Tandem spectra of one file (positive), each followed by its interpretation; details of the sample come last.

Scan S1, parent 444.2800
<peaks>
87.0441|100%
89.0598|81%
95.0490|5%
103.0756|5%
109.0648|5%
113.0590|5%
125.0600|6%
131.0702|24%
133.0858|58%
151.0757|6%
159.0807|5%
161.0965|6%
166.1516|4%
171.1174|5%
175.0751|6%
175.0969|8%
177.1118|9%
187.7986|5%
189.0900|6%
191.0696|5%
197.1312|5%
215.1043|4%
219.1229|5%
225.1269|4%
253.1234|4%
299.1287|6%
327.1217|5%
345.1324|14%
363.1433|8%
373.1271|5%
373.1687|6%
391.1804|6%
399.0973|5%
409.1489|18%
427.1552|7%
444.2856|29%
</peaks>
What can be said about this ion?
Ion C19H42NO10+, likely [M+NH4]+ of C19H38O10; structure open. It comes off at 4.8 min.
Assigned peaks: 444.2856 = C19H42NO10+ precursor; 225.1269 = C16H17O+; 219.1229 = C10H19O5+; 191.0696 = C11H11O3+; 189.0900 = C12H13O2+; 177.1118 = C8H17O4+; 175.0969 = C8H15O4+; 175.0751 = C11H11O2+; 171.1174 = C13H15+; 161.0965 = C11H13O+; 159.0807 = C11H11O+; 151.0757 = C9H11O2+; 133.0858 = C6H13O3+; 131.0702 = C6H11O3+; 125.0600 = C7H9O2+; 113.0590 = C6H9O2+; 109.0648 = C7H9O+; 103.0756 = C5H11O2+; 95.0490 = C6H7O+; 89.0598 = C4H9O2+; 87.0441 = C4H7O2+

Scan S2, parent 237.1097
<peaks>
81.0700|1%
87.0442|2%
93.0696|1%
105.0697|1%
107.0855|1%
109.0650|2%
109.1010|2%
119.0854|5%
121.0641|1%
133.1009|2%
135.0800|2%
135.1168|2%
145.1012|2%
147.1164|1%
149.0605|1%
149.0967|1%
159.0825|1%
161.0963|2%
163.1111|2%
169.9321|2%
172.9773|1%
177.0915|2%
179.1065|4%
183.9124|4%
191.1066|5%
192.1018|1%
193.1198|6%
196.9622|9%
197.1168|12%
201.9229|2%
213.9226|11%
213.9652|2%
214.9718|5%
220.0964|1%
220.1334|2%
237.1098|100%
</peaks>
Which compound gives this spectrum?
Ion C11H18NaO4+, likely [M+Na]+ of C11H18O4; structure open. Another ion of the same compound would help confirm this. It comes off at 4.9 min.
Assigned peaks: 237.1098 = C11H18NaO4+ precursor; 197.1168 = C11H17O3+ (HNaO lost); 193.1198 = C10H18NaO2+ (CO2 lost); 179.1065 = C11H15O2+ (H3NaO2 lost); 177.0915 = C11H13O2+ (H5NaO2 lost); 163.1111 = C11H15O+ (H3NaO3 lost); 161.0963 = C11H13O+ (H5NaO3 lost); 149.0967 = C10H13O+ (CH5NaO3 lost); 149.0605 = C9H9O2+ (C2H9NaO2 lost); 145.1012 = C11H13+ (H5NaO4 lost); 135.1168 = C10H15+; 135.0800 = C9H11O+; 133.1009 = C10H13+; 121.0641 = C8H9O+; 119.0854 = C9H11+; 109.1010 = C8H13+; 109.0650 = C7H9O+; 107.0855 = C8H11+; 105.0697 = C8H9+; 93.0696 = C7H9+; 87.0442 = C4H7O2+; 81.0700 = C6H9+

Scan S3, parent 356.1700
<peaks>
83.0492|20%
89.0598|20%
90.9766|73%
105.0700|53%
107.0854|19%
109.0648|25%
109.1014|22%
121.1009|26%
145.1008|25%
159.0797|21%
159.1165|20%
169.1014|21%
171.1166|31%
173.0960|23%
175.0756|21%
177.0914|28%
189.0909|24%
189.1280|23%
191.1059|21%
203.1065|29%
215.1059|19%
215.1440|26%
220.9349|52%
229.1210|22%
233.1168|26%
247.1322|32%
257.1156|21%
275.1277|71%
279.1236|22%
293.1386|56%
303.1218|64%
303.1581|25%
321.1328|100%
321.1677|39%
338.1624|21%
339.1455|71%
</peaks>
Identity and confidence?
Ion C17H26NO7+, likely [M+NH4]+ of C17H22O7; structure open. It comes off at 5.1 min.
Assigned peaks: 339.1455 = C17H23O7+ (NH3 lost); 321.1328 = C17H21O6+ (H2O + NH3 lost); 303.1218 = C17H19O5+ (2 H2O + NH3 lost); 293.1386 = C16H21O5+ (CH5NO2 lost); 279.1236 = C15H19O5+ (C2H7NO2 lost); 275.1277 = C16H19O4+ (CH7NO3 lost); 247.1322 = C15H19O3+; 233.1168 = C14H17O3+; 215.1440 = C15H19O+; 215.1059 = C14H15O2+; 203.1065 = C13H15O2+; 191.1059 = C12H15O2+; 189.1280 = C13H17O+; 189.0909 = C12H13O2+; 177.0914 = C11H13O2+; 175.0756 = C11H11O2+; 173.0960 = C12H13O+; 171.1166 = C13H15+; 169.1014 = C13H13+; 159.1165 = C12H15+; 159.0797 = C11H11O+; 145.1008 = C11H13+; 121.1009 = C9H13+; 109.1014 = C8H13+; 109.0648 = C7H9O+; 107.0854 = C8H11+; 105.0700 = C8H9+; 89.0598 = C4H9O2+; 83.0492 = C5H7O+
Structure candidates for C17H22O7 [M+NH4]+, most likely first: Oidiodendrolide B, COC1OC(=O)CC2(O)C3(C)CCCC4(C)C(=O)OC(C43)C3OC132: 7%; CC1C(=O)C(C)C2(C)C13CC(OC(=O)C3O)C(C)(O)C21COC1=O: 5%; none of these: 88%

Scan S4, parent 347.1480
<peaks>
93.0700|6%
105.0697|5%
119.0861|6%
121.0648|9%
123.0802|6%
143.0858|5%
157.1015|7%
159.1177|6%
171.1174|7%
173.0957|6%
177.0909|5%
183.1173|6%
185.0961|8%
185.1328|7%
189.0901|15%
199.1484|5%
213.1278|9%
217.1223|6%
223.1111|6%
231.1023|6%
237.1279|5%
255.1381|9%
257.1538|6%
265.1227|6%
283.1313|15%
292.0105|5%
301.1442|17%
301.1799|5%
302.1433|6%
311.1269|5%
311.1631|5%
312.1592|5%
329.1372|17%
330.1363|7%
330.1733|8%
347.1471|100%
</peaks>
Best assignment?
The ion is C19H23O6+. It comes off at 5.2 min.
Assigned peaks: 347.1471 = C19H23O6+ precursor; 329.1372 = C19H21O5+ (H2O lost); 311.1269 = C19H19O4+ (2 H2O lost); 301.1442 = C18H21O4+ (CH2O2 lost); 265.1227 = C18H17O2+ (CH6O4 lost); 257.1538 = C17H21O2+ (C2H2O4 lost); 255.1381 = C17H19O2+ (C2H4O4 lost); 237.1279 = C17H17O+; 231.1023 = C14H15O3+; 223.1111 = C16H15O+; 217.1223 = C14H17O2+; 213.1278 = C15H17O+; 199.1484 = C15H19+; 189.0901 = C12H13O2+; 185.1328 = C14H17+; 185.0961 = C13H13O+; 183.1173 = C14H15+; 177.0909 = C11H13O2+; 173.0957 = C12H13O+; 171.1174 = C13H15+; 159.1177 = C12H15+; 157.1015 = C12H13+; 143.0858 = C11H11+; 123.0802 = C8H11O+; 121.0648 = C8H9O+; 119.0861 = C9H11+; 105.0697 = C8H9+; 93.0700 = C7H9+

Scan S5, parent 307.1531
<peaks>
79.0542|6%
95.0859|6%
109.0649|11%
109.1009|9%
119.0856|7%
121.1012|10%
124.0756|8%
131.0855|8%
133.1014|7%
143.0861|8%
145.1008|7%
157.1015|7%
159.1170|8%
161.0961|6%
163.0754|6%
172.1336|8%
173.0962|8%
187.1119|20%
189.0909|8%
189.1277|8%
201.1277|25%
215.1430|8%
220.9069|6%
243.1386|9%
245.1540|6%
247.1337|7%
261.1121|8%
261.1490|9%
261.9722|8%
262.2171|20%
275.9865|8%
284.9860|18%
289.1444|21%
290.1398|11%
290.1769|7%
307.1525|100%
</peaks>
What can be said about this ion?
The ion is C17H23O5+. It comes off at 5.3 min.
Assigned peaks: 307.1525 = C17H23O5+ precursor; 289.1444 = C17H21O4+ (H2O lost); 261.1490 = C16H21O3+ (CH2O2 lost); 261.1121 = C15H17O4+ (C2H6O lost); 247.1337 = C15H19O3+ (C2H4O2 lost); 245.1540 = C16H21O2+ (CH2O3 lost); 243.1386 = C16H19O2+ (CH2O2 + H2O lost); 215.1430 = C15H19O+ (C2H4O4 lost); 201.1277 = C14H17O+; 189.1277 = C13H17O+; 189.0909 = C12H13O2+; 187.1119 = C13H15O+; 173.0962 = C12H13O+; 163.0754 = C10H11O2+; 161.0961 = C11H13O+; 159.1170 = C12H15+; 157.1015 = C12H13+; 145.1008 = C11H13+; 143.0861 = C11H11+; 133.1014 = C10H13+; 131.0855 = C10H11+; 121.1012 = C9H13+; 119.0856 = C9H11+; 109.1009 = C8H13+; 109.0649 = C7H9O+; 95.0859 = C7H11+; 79.0542 = C6H7+
Structure candidates for C17H22O5 [M+H]+, most likely first: Tenulin, CC1CC2OC(=O)C3(C)C2C(OC3(C)O)C2(C)C(=O)C=CC12: 24%; C=C1C(=O)OC2CC3(C)OC3CCC(C)=CC(OC(C)=O)C12: 10%; CC(=O)OC1CC2(C)CCC3C(C)C(=O)OC3C2=C(C)C1=O: 8%; none of these: 58%

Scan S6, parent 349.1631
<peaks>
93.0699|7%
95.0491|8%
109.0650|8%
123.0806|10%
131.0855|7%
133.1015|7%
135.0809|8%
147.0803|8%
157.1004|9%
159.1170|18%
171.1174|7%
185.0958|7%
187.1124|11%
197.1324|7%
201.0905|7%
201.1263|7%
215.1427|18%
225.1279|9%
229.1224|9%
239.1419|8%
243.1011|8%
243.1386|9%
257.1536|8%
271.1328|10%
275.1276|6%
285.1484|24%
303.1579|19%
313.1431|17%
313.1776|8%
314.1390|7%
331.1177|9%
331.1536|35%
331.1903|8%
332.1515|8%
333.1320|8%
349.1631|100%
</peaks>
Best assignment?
Ion C19H25O6+, likely [M+H]+ of C19H24O6; structure open. It comes off at 5.5 min.
Assigned peaks: 349.1631 = C19H25O6+ precursor; 333.1320 = C18H21O6+ (CH4 lost); 331.1536 = C19H23O5+ (H2O lost); 313.1431 = C19H21O4+ (2 H2O lost); 303.1579 = C18H23O4+ (CH2O2 lost); 285.1484 = C18H21O3+ (CH2O2 + H2O lost); 275.1276 = C16H19O4+ (C3H6O2 lost); 271.1328 = C17H19O3+ (C2H6O3 lost); 257.1536 = C17H21O2+ (C2H4O4 lost); 243.1386 = C16H19O2+; 243.1011 = C15H15O3+; 239.1419 = C17H19O+; 229.1224 = C15H17O2+; 225.1279 = C16H17O+; 215.1427 = C15H19O+; 201.0905 = C13H13O2+; 197.1324 = C15H17+; 187.1124 = C13H15O+; 185.0958 = C13H13O+; 171.1174 = C13H15+; 159.1170 = C12H15+; 157.1004 = C12H13+; 147.0803 = C10H11O+; 135.0809 = C9H11O+; 133.1015 = C10H13+; 131.0855 = C10H11+; 123.0806 = C8H11O+; 109.0650 = C7H9O+; 95.0491 = C6H7O+; 93.0699 = C7H9+

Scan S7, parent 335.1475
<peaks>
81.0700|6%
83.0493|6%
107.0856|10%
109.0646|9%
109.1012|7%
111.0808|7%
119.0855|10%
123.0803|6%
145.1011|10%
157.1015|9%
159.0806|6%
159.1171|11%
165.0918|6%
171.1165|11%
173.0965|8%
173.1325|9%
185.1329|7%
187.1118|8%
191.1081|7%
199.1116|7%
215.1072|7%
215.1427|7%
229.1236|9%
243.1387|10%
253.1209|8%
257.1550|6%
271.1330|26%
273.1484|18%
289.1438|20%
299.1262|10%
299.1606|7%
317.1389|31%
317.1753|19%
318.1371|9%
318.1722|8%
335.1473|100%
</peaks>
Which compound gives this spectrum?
The ion is C18H23O6+. It comes off at 5.6 min.
Assigned peaks: 335.1473 = C18H23O6+ precursor; 317.1389 = C18H21O5+ (H2O lost); 289.1438 = C17H21O4+ (CH2O2 lost); 273.1484 = C17H21O3+ (CH2O3 lost); 271.1330 = C17H19O3+ (CH2O2 + H2O lost); 243.1387 = C16H19O2+ (C2H4O4 lost); 215.1427 = C15H19O+; 215.1072 = C14H15O2+; 199.1116 = C14H15O+; 187.1118 = C13H15O+; 185.1329 = C14H17+; 173.1325 = C13H17+; 173.0965 = C12H13O+; 171.1165 = C13H15+; 165.0918 = C10H13O2+; 159.1171 = C12H15+; 159.0806 = C11H11O+; 157.1015 = C12H13+; 145.1011 = C11H13+; 123.0803 = C8H11O+; 119.0855 = C9H11+; 111.0808 = C7H11O+; 109.1012 = C8H13+; 109.0646 = C7H9O+; 107.0856 = C8H11+; 83.0493 = C5H7O+; 81.0700 = C6H9+

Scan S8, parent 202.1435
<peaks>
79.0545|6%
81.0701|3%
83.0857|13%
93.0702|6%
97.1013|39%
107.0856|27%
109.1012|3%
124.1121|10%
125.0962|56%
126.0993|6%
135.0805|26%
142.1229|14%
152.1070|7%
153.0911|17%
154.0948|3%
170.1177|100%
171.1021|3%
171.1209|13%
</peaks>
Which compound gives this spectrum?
Ion C10H20NO3+, likely [M+H]+ of C10H19NO3; structure open. It comes off at 5.6 min.
Assigned peaks: 170.1177 = C9H16NO2+ (CH4O lost); 153.0911 = C9H13O2+ (CH7NO lost); 152.1070 = C9H14NO+ (CH6O2 lost); 142.1229 = C8H16NO+ (C2H4O2 lost); 135.0805 = C9H11O+ (CH9NO2 lost); 125.0962 = C8H13O+ (C2H7NO2 lost); 124.1121 = C8H14N+ (C2H6O3 lost); 107.0856 = C8H11+ (C2H9NO3 lost); 97.1013 = C7H13+; 93.0702 = C7H9+; 83.0857 = C6H11+; 79.0545 = C6H7+
Structure candidates for C10H19NO3 [M+H]+, most likely first: methyl 9-amino-9-oxononanoate, COC(=O)CCCCCCCC(N)=O: 42%; 10-amino-10-oxodecanoic acid, NC(=O)CCCCCCCCC(=O)O: 3%; 8-amino-3,6-dimethyl-8-oxooctanoic acid, CC(CCC(C)CC(=O)O)CC(N)=O: 3%; none of these: 52%

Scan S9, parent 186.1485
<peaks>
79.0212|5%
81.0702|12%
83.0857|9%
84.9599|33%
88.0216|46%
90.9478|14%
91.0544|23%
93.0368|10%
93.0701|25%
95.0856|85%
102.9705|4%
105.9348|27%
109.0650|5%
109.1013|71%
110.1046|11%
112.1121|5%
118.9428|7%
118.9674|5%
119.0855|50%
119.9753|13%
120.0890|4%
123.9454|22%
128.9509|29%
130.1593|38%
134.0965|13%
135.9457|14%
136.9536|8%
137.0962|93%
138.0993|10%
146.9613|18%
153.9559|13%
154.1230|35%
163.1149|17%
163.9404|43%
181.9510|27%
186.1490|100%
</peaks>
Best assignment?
Ion C10H20NO2+, likely [M+H]+ of C10H19NO2; structure open. It comes off at 5.6 min.
Assigned peaks: 186.1490 = C10H20NO2+ precursor; 154.1230 = C9H16NO+ (CH4O lost); 137.0962 = C9H13O+ (CH7NO lost); 134.0965 = C9H12N+ (CH8O2 lost); 130.1593 = C8H20N+ (C2O2 lost); 119.0855 = C9H11+ (CH9NO2 lost); 112.1121 = C7H14N+ (C3H6O2 lost); 109.1013 = C8H13+ (C2H7NO2 lost); 109.0650 = C7H9O+ (C3H11NO lost); 95.0856 = C7H11+ (C3H9NO2 lost); 93.0701 = C7H9+ (C3H11NO2 lost); 91.0544 = C7H7+ (C3H13NO2 lost); 83.0857 = C6H11+; 81.0702 = C6H9+
Structure candidates for C10H19NO2 [M+H]+, most likely first: methyl 2-[1-(aminomethyl)cyclohexyl]acetate, COC(=O)CC1(CN)CCCCC1: 47%; none of these: 53%

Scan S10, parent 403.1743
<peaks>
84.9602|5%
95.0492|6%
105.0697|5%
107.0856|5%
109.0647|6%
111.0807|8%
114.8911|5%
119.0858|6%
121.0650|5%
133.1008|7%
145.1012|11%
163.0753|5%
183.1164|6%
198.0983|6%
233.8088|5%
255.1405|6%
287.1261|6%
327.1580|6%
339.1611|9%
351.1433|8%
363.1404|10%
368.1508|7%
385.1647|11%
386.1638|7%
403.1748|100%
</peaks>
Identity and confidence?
The ion is C22H27O7+. It comes off at 5.7 min.
Assigned peaks: 403.1748 = C22H27O7+ precursor; 385.1647 = C22H25O6+ (H2O lost); 351.1433 = C18H23O7+ (C4H4 lost); 327.1580 = C20H23O4+ (C2H4O3 lost); 183.1164 = C14H15+; 163.0753 = C10H11O2+; 145.1012 = C11H13+; 133.1008 = C10H13+; 121.0650 = C8H9O+; 119.0858 = C9H11+; 111.0807 = C7H11O+; 109.0647 = C7H9O+; 107.0856 = C8H11+; 105.0697 = C8H9+; 95.0492 = C6H7O+

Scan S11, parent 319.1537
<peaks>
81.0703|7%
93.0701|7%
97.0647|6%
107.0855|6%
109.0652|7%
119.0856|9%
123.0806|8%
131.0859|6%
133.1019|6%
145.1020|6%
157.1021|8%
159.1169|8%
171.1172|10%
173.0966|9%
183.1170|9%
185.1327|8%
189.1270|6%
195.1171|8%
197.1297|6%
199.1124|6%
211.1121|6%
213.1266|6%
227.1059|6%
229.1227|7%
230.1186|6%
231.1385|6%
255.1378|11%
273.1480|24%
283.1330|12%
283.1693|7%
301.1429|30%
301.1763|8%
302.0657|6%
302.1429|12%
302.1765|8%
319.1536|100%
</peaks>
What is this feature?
The ion is C18H23O5+. It comes off at 5.8 min.
Assigned peaks: 319.1536 = C18H23O5+ precursor; 301.1429 = C18H21O4+ (H2O lost); 283.1330 = C18H19O3+ (2 H2O lost); 273.1480 = C17H21O3+ (CH2O2 lost); 255.1378 = C17H19O2+ (CH2O2 + H2O lost); 231.1385 = C15H19O2+ (C3H4O3 lost); 229.1227 = C15H17O2+ (C3H6O3 lost); 227.1059 = C15H15O2+ (C3H8O3 lost); 213.1266 = C15H17O+; 211.1121 = C15H15O+; 199.1124 = C14H15O+; 195.1171 = C15H15+; 189.1270 = C13H17O+; 185.1327 = C14H17+; 183.1170 = C14H15+; 173.0966 = C12H13O+; 171.1172 = C13H15+; 159.1169 = C12H15+; 157.1021 = C12H13+; 145.1020 = C11H13+; 133.1019 = C10H13+; 131.0859 = C10H11+; 123.0806 = C8H11O+; 119.0856 = C9H11+; 109.0652 = C7H9O+; 107.0855 = C8H11+; 97.0647 = C6H9O+; 93.0701 = C7H9+; 81.0703 = C6H9+

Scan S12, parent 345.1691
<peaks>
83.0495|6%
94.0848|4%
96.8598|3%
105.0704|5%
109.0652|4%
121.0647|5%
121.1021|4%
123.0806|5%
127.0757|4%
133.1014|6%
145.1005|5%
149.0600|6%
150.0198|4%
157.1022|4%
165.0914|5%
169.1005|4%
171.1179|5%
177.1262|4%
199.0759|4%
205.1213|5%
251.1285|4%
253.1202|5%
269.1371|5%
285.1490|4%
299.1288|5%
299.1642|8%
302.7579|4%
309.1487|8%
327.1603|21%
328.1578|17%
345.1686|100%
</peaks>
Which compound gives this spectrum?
The ion is C20H25O5+. It comes off at 5.8 min.
Assigned peaks: 345.1686 = C20H25O5+ precursor; 327.1603 = C20H23O4+ (H2O lost); 309.1487 = C20H21O3+ (2 H2O lost); 299.1642 = C19H23O3+ (CH2O2 lost); 299.1288 = C18H19O4+ (C2H6O lost); 285.1490 = C18H21O3+ (C2H4O2 lost); 269.1371 = C14H21O5+ (C6H4 lost); 251.1285 = C14H19O4+ (C6H6O lost); 205.1213 = C13H17O2+; 199.0759 = C13H11O2+; 169.1005 = C13H13+; 165.0914 = C10H13O2+; 157.1022 = C12H13+; 149.0600 = C9H9O2+; 145.1005 = C11H13+; 133.1014 = C10H13+; 127.0757 = C7H11O2+; 123.0806 = C8H11O+; 121.1021 = C9H13+; 121.0647 = C8H9O+; 109.0652 = C7H9O+; 105.0704 = C8H9+; 83.0495 = C5H7O+
Structure candidates for C20H24O5 [M+H]+, most likely first: CC(C)C1CC2OC23C2(C)CCC4=C(COC4=O)C2CC2OC23C1=O: 15%; none of these: 85%

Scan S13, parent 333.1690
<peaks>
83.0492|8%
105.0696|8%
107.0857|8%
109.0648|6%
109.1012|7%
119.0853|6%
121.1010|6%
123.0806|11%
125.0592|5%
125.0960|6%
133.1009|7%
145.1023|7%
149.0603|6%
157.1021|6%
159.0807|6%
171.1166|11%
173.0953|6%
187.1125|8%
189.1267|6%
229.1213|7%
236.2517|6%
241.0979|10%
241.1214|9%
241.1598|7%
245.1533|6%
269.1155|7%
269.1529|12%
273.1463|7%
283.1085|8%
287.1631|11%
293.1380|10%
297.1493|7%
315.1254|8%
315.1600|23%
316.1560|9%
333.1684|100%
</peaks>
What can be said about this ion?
The ion is C19H25O5+. It comes off at 5.9 min.
Assigned peaks: 333.1684 = C19H25O5+ precursor; 315.1600 = C19H23O4+ (H2O lost); 297.1493 = C19H21O3+ (2 H2O lost); 293.1380 = C16H21O5+ (C3H4 lost); 287.1631 = C18H23O3+ (CH2O2 lost); 269.1529 = C18H21O2+ (CH2O2 + H2O lost); 245.1533 = C16H21O2+ (C3H4O3 lost); 241.1598 = C17H21O+ (C2H4O4 lost); 241.1214 = C16H17O2+ (C3H8O3 lost); 229.1213 = C15H17O2+; 189.1267 = C13H17O+; 187.1125 = C13H15O+; 173.0953 = C12H13O+; 171.1166 = C13H15+; 159.0807 = C11H11O+; 157.1021 = C12H13+; 149.0603 = C9H9O2+; 133.1009 = C10H13+; 125.0960 = C8H13O+; 125.0592 = C7H9O2+; 123.0806 = C8H11O+; 121.1010 = C9H13+; 119.0853 = C9H11+; 109.1012 = C8H13+; 109.0648 = C7H9O+; 107.0857 = C8H11+; 105.0696 = C8H9+; 83.0492 = C5H7O+

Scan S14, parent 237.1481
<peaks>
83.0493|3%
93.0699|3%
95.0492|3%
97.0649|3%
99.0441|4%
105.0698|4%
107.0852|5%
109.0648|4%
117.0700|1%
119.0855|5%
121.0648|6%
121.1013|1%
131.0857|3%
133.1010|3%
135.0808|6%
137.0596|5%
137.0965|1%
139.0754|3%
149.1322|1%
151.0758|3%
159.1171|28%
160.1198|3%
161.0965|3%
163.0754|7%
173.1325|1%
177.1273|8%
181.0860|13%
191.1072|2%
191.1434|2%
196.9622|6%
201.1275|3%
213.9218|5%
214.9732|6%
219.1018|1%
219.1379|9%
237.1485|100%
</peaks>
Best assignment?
The ion is C14H21O3+. It comes off at 6.2 min.
Assigned peaks: 237.1485 = C14H21O3+ precursor; 219.1379 = C14H19O2+ (H2O lost); 201.1275 = C14H17O+ (2 H2O lost); 191.1434 = C13H19O+ (CH2O2 lost); 191.1072 = C12H15O2+ (C2H6O lost); 181.0860 = C10H13O3+ (C4H8 lost); 177.1273 = C12H17O+ (C2H4O2 lost); 173.1325 = C13H17+ (CH2O2 + H2O lost); 163.0754 = C10H11O2+ (C4H10O lost); 161.0965 = C11H13O+ (C3H8O2 lost); 159.1171 = C12H15+ (C2H6O3 lost); 151.0758 = C9H11O2+ (C5H10O lost); 149.1322 = C11H17+ (C3H4O3 lost); 139.0754 = C8H11O2+ (C6H10O lost); 137.0965 = C9H13O+; 137.0596 = C8H9O2+; 135.0808 = C9H11O+; 133.1010 = C10H13+; 131.0857 = C10H11+; 121.1013 = C9H13+; 121.0648 = C8H9O+; 119.0855 = C9H11+; 117.0700 = C9H9+; 109.0648 = C7H9O+; 107.0852 = C8H11+; 105.0698 = C8H9+; 99.0441 = C5H7O2+; 97.0649 = C6H9O+; 95.0492 = C6H7O+; 93.0699 = C7H9+; 83.0493 = C5H7O+

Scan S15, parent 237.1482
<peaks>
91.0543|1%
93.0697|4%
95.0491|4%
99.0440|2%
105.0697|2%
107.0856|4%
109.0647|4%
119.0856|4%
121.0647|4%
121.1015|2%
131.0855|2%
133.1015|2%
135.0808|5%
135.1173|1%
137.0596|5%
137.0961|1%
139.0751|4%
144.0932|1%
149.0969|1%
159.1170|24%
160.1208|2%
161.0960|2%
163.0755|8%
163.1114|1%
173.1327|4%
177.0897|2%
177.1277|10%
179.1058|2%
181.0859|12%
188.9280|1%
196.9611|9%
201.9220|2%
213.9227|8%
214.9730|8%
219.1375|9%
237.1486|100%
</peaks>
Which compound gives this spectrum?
The ion is C14H21O3+. It comes off at 6.7 min.
Assigned peaks: 237.1486 = C14H21O3+ precursor; 219.1375 = C14H19O2+ (H2O lost); 181.0859 = C10H13O3+ (C4H8 lost); 179.1058 = C11H15O2+ (C3H6O lost); 177.1277 = C12H17O+ (C2H4O2 lost); 173.1327 = C13H17+ (CH2O2 + H2O lost); 163.1114 = C11H15O+ (C3H6O2 lost); 163.0755 = C10H11O2+ (C4H10O lost); 161.0960 = C11H13O+ (C3H8O2 lost); 159.1170 = C12H15+ (C2H6O3 lost); 149.0969 = C10H13O+ (C4H8O2 lost); 139.0751 = C8H11O2+ (C6H10O lost); 137.0961 = C9H13O+; 137.0596 = C8H9O2+; 135.1173 = C10H15+; 135.0808 = C9H11O+; 133.1015 = C10H13+; 131.0855 = C10H11+; 121.1015 = C9H13+; 121.0647 = C8H9O+; 119.0856 = C9H11+; 109.0647 = C7H9O+; 107.0856 = C8H11+; 105.0697 = C8H9+; 99.0440 = C5H7O2+; 95.0491 = C6H7O+; 93.0697 = C7H9+; 91.0543 = C7H7+

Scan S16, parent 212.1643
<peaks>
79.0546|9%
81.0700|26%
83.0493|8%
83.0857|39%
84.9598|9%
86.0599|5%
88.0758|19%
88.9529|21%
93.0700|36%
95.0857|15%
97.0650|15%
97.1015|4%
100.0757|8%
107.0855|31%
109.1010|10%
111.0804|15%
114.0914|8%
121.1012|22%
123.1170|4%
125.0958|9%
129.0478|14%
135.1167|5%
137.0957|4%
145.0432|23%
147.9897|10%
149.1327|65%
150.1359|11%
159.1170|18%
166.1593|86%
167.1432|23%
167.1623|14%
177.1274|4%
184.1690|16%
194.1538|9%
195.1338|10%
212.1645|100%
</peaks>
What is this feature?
The ion is C12H22NO2+. It comes off at 6.7 min.
Assigned peaks: 212.1645 = C12H22NO2+ precursor; 194.1538 = C12H20NO+ (H2O lost); 184.1690 = C11H22NO+ (CO lost); 177.1274 = C12H17O+ (H2O + NH3 lost); 167.1432 = C11H19O+ (CH3NO lost); 166.1593 = C11H20N+ (CH2O2 lost); 159.1170 = C12H15+ (2 H2O + NH3 lost); 149.1327 = C11H17+ (CH5NO2 lost); 137.0957 = C9H13O+ (C3H9NO lost); 135.1167 = C10H15+ (C2H7NO2 lost); 125.0958 = C8H13O+ (C4H9NO lost); 123.1170 = C9H15+ (C3H7NO2 lost); 121.1012 = C9H13+ (C3H9NO2 lost); 114.0914 = C6H12NO+ (C6H10O lost); 111.0804 = C7H11O+; 109.1010 = C8H13+; 107.0855 = C8H11+; 100.0757 = C5H10NO+; 97.1015 = C7H13+; 97.0650 = C6H9O+; 95.0857 = C7H11+; 93.0700 = C7H9+; 88.0758 = C4H10NO+; 86.0599 = C4H8NO+; 83.0857 = C6H11+; 83.0493 = C5H7O+; 81.0700 = C6H9+; 79.0546 = C6H7+

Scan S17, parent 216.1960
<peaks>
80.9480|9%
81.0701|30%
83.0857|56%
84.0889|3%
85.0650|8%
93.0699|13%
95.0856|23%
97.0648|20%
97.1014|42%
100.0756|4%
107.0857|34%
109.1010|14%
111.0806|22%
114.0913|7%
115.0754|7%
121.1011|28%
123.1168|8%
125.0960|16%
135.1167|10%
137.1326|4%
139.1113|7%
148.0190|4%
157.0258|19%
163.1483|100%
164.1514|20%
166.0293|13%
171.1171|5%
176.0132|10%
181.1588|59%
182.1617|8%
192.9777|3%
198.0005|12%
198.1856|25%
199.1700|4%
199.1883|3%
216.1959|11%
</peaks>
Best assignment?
The ion is C12H26NO2+. It comes off at 6.8 min.
Assigned peaks: 216.1959 = C12H26NO2+ precursor; 198.1856 = C12H24NO+ (H2O lost); 181.1588 = C12H21O+ (H2O + NH3 lost); 163.1483 = C12H19+ (2 H2O + NH3 lost); 139.1113 = C9H15O+ (C3H11NO lost); 135.1167 = C10H15+ (C2H11NO2 lost); 123.1168 = C9H15+ (C3H11NO2 lost); 121.1011 = C9H13+ (C3H13NO2 lost); 115.0754 = C6H11O2+; 114.0913 = C6H12NO+; 111.0806 = C7H11O+; 109.1010 = C8H13+; 107.0857 = C8H11+; 97.1014 = C7H13+; 97.0648 = C6H9O+; 95.0856 = C7H11+; 93.0699 = C7H9+; 85.0650 = C5H9O+; 83.0857 = C6H11+; 81.0701 = C6H9+

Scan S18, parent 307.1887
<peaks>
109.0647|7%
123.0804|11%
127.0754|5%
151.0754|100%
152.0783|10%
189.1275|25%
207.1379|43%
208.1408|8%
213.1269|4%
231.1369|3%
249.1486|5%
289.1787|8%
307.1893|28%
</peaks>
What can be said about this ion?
The ion is C18H27O4+. It comes off at 7.1 min.
Assigned peaks: 307.1893 = C18H27O4+ precursor; 289.1787 = C18H25O3+ (H2O lost); 249.1486 = C15H21O3+ (C3H6O lost); 213.1269 = C15H17O+ (C3H10O3 lost); 207.1379 = C13H19O2+; 189.1275 = C13H17O+; 151.0754 = C9H11O2+; 127.0754 = C7H11O2+; 123.0804 = C8H11O+; 109.0647 = C7H9O+

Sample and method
Source given for the study: environmental samples
Mass spectrometer: Q Exactive
Preparation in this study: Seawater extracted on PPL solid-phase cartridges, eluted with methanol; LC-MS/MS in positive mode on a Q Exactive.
Extract: PPL solid-phase extraction
Method: positive mode
Material: seawater dissolved organic matter
Dataset: Marine DOM Hawaii K-Bay Survey
Repository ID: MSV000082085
